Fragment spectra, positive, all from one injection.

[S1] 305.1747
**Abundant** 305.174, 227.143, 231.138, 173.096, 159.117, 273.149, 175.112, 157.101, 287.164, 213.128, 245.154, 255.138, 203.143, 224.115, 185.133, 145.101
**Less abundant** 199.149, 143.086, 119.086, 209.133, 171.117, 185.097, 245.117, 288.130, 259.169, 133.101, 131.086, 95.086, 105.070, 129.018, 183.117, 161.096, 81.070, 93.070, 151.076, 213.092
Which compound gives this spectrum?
Composition C18H25O4+; not identified further. (p = 0.97). RT = 482 s.
Assigned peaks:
  81.070: C6H9+
  93.070: C7H9+
  95.086: C7H11+
  105.070: C8H9+
  119.086: C9H11+
  129.018: C5H5O4+
  131.086: C10H11+
  133.101: C10H13+
  143.086: C11H11+
  145.101: C11H13+
  151.076: C9H11O2+
  157.101: C12H13+
  159.117: C12H15+
  161.096: C11H13O+
  171.117: C13H15+
  173.096: C12H13O+
  175.112: C12H15O+
  183.117: C14H15+
  185.097: C13H13O+
  185.133: C14H17+
  199.149: C15H19+
  203.143: C14H19O+
  209.133: C16H17+ (C2H8O4 lost)
  213.128: C15H17O+ (C3H8O3 lost)
  227.143: C16H19O+ (C2H6O3 lost)
  231.138: C15H19O2+ (C3H6O2 lost)
  245.117: C15H17O3+ (C3H8O lost)
  245.154: C16H21O2+ (C2H4O2 lost)
  255.138: C17H19O2+ (CH6O2 lost)
  259.169: C17H23O2+ (CH2O2 lost)
  273.149: C17H21O3+ (CH4O lost)
  287.164: C18H23O3+ (H2O lost)
  305.174: precursor

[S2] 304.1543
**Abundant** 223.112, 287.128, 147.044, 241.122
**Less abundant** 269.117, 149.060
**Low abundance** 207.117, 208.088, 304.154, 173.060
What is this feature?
Composition C17H22NO4+; not identified further. (p = 1.00). RT = 484 s.
Assigned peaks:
  147.044: C9H7O2+
  149.060: C9H9O2+
  223.112: C16H15O+ (CH7NO3 lost)
  241.122: C16H17O2+ (CH5NO2 lost)
  269.117: C17H17O3+ (H2O + NH3 lost)
  287.128: C17H19O4+ (NH3 lost)
  304.154: precursor

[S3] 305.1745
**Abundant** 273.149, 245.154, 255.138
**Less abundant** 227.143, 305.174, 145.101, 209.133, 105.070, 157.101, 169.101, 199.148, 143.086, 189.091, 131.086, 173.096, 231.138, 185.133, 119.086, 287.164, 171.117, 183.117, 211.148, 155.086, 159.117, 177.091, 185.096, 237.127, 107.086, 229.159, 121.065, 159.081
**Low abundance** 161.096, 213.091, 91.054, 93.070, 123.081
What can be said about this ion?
Composition C18H25O4+; not identified further. (p = 1.00). RT = 487 s.
Assigned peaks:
  91.054: C7H7+
  93.070: C7H9+
  105.070: C8H9+
  107.086: C8H11+
  119.086: C9H11+
  121.065: C8H9O+
  123.081: C8H11O+
  131.086: C10H11+
  143.086: C11H11+
  145.101: C11H13+
  155.086: C12H11+
  157.101: C12H13+
  159.081: C11H11O+
  159.117: C12H15+
  161.096: C11H13O+
  169.101: C13H13+
  171.117: C13H15+
  173.096: C12H13O+
  177.091: C11H13O2+
  183.117: C14H15+
  185.096: C13H13O+
  185.133: C14H17+
  189.091: C12H13O2+
  199.148: C15H19+
  209.133: C16H17+ (C2H8O4 lost)
  211.148: C16H19+ (C2H6O4 lost)
  227.143: C16H19O+ (C2H6O3 lost)
  229.159: C16H21O+ (C2H4O3 lost)
  231.138: C15H19O2+ (C3H6O2 lost)
  237.127: C17H17O+ (CH8O3 lost)
  245.154: C16H21O2+ (C2H4O2 lost)
  255.138: C17H19O2+ (CH6O2 lost)
  273.149: C17H21O3+ (CH4O lost)
  287.164: C18H23O3+ (H2O lost)
  305.174: precursor

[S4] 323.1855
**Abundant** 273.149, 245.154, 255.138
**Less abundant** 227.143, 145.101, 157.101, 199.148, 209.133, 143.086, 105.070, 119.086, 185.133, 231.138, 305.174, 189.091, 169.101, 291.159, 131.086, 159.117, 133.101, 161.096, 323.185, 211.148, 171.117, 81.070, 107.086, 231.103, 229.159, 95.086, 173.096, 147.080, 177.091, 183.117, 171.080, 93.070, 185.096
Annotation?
Composition C18H27O5+; not identified further. (p = 1.00). RT = 490 s.
Assigned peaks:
  81.070: C6H9+
  93.070: C7H9+
  95.086: C7H11+
  105.070: C8H9+
  107.086: C8H11+
  119.086: C9H11+
  131.086: C10H11+
  133.101: C10H13+
  143.086: C11H11+
  145.101: C11H13+
  147.080: C10H11O+
  157.101: C12H13+
  159.117: C12H15+
  161.096: C11H13O+
  169.101: C13H13+
  171.080: C12H11O+
  171.117: C13H15+
  173.096: C12H13O+
  177.091: C11H13O2+
  185.133: C14H17+
  189.091: C12H13O2+
  199.148: C15H19+
  209.133: C16H17+
  211.148: C16H19+
  227.143: C16H19O+ (C2H8O4 lost)
  229.159: C16H21O+ (C2H6O4 lost)
  231.138: C15H19O2+ (C3H8O3 lost)
  245.154: C16H21O2+ (C2H6O3 lost)
  255.138: C17H19O2+ (CH8O3 lost)
  273.149: C17H21O3+ (CH6O2 lost)
  291.159: C17H23O4+ (CH4O lost)
  305.174: C18H25O4+ (H2O lost)
  323.185: precursor

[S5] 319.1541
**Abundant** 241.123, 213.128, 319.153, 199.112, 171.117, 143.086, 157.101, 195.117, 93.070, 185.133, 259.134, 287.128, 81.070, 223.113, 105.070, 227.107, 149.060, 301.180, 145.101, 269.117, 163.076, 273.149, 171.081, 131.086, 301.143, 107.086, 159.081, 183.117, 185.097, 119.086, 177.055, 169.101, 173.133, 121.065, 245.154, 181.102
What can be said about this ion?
Composition C18H23O5+; not identified further. (p = 1.00). RT = 490 s.
Assigned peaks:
  81.070: C6H9+
  93.070: C7H9+
  105.070: C8H9+
  107.086: C8H11+
  119.086: C9H11+
  121.065: C8H9O+
  131.086: C10H11+
  143.086: C11H11+
  145.101: C11H13+
  149.060: C9H9O2+
  157.101: C12H13+
  159.081: C11H11O+
  163.076: C10H11O2+
  169.101: C13H13+
  171.081: C12H11O+
  171.117: C13H15+
  173.133: C13H17+
  177.055: C10H9O3+
  181.102: C14H13+
  183.117: C14H15+
  185.097: C13H13O+
  185.133: C14H17+
  195.117: C15H15+
  199.112: C14H15O+
  213.128: C15H17O+
  223.113: C16H15O+ (C2H8O4 lost)
  227.107: C15H15O2+ (C3H8O3 lost)
  241.123: C16H17O2+ (C2H6O3 lost)
  245.154: C16H21O2+ (C2H2O3 lost)
  259.134: C16H19O3+ (C2H4O2 lost)
  269.117: C17H17O3+ (CH6O2 lost)
  273.149: C17H21O3+ (CH2O2 lost)
  287.128: C17H19O4+ (CH4O lost)
  301.143: C18H21O4+ (H2O lost)
  319.153: precursor

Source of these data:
Source given for the study: environmental samples
Mass spectrometer: Q Exactive
This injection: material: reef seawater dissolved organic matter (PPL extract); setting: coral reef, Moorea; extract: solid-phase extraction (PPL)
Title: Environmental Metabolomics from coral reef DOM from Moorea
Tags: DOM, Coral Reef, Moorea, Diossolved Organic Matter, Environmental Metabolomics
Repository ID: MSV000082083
